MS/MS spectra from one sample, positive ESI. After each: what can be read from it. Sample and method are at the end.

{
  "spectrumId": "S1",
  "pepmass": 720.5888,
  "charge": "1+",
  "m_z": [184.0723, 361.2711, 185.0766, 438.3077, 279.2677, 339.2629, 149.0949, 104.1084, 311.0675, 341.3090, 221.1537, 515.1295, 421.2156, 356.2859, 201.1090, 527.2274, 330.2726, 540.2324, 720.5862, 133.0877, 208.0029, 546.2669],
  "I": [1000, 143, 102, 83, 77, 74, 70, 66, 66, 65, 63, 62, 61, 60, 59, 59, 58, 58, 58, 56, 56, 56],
  "label": ["", "C23H37O3+", "", "", "C19H35O+", "", "C10H13O+", "", "", "", "C14H21O2+", "", "", "", "", "", "", "", "", "", "", ""]
}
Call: ether phosphatidylcholine; PC O-32:0; C40H82NO7P; [M+H]+. It comes off at 6.1 min.

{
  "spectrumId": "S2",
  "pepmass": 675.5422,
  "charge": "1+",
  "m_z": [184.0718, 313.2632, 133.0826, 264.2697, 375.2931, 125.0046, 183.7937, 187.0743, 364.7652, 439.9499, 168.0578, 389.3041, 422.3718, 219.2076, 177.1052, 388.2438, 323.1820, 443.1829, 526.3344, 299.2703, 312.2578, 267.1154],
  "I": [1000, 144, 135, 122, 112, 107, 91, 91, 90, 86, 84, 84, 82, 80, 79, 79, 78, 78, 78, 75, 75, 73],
  "label": ["", "", "", "C18H34N+", "", "", "", "C12H11O2+", "", "", "", "", "", "C11H27N2O2+", "", "", "", "", "", "C17H35N2O2+", "", ""]
}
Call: Lipid: SM 32:1;O2 (C37H75N2O6P, [M+H]+). It comes off at 6.9 min.

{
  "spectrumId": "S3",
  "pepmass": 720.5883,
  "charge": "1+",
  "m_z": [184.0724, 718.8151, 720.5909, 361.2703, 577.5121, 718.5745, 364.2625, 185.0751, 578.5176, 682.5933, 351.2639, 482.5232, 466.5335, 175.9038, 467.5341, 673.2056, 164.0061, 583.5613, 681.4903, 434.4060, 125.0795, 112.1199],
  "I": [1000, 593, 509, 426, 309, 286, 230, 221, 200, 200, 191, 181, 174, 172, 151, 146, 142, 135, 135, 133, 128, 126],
  "label": ["", "", "C40H83NO7P+ (precursor)", "", "", "", "", "", "", "", "C18H40O4P+", "", "C32H68N+", "", "", "", "", "", "", "", "", ""]
}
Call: ether phosphatidylcholine; PC O-32:0; C40H82NO7P; [M+H]+. Only the total of carbons and double bonds is known. It comes off at 11.3 min.

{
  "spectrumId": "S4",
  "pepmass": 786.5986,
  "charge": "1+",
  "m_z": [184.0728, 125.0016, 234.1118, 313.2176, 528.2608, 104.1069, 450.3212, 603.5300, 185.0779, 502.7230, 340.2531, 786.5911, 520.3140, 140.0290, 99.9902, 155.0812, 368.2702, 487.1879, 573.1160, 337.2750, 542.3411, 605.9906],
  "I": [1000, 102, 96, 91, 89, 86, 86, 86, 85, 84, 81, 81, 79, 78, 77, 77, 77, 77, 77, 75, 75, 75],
  "label": ["", "", "C13H16NO3+", "C21H29O2+", "", "C5H14NO+", "C26H44NO5+", "C39H71O4+", "", "", "", "C44H85NO8P+ (precursor)", "", "", "", "", "", "", "", "C21H37O3+", "", ""]
}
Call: Lipid: PC 36:2 (C44H84NO8P, [M+H]+). It comes off at 5.8 min.

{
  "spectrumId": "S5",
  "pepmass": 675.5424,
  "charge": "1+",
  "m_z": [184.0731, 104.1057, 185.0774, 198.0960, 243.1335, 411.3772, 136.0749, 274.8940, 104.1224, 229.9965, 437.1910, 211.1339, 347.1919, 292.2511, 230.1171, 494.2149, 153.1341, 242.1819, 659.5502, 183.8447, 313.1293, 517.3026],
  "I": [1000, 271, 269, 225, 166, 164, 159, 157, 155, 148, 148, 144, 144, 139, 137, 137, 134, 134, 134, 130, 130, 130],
  "label": ["", "", "", "", "", "", "C8H10NO+", "", "", "", "", "C12H19O3+", "", "", "C14H16NO2+", "", "", "", "", "", "", ""]
}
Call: sphingomyelin; SM 32:1;O2; C37H75N2O6P; [M+H]+. Sum composition; the individual chains are not resolved. It comes off at 5.9 min.

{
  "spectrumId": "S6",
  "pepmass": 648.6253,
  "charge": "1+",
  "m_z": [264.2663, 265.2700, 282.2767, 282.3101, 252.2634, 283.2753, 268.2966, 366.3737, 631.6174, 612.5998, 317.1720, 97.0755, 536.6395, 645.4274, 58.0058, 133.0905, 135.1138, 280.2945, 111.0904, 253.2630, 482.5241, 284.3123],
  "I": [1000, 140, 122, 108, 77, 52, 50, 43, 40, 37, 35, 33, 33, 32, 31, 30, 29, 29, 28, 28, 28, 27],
  "label": ["", "", "", "", "", "", "", "C24H48NO+", "", "", "", "", "", "", "", "", "", "", "", "", "", ""]
}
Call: [M+H]+ of Cer 18:1;O2/24:1, C42H81NO3 (rule-based lipid annotation). Double-bond positions are not determined. It comes off at 12.7 min.

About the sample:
Species named by the depositors: Pseudomonas aeruginosa group
Mass spectrometer: maXis
Health: cystic fibrosis
Material: sputum (uncultured)
Project: WinCF pH Experiments
Keywords: cystic fibrosis
MassIVE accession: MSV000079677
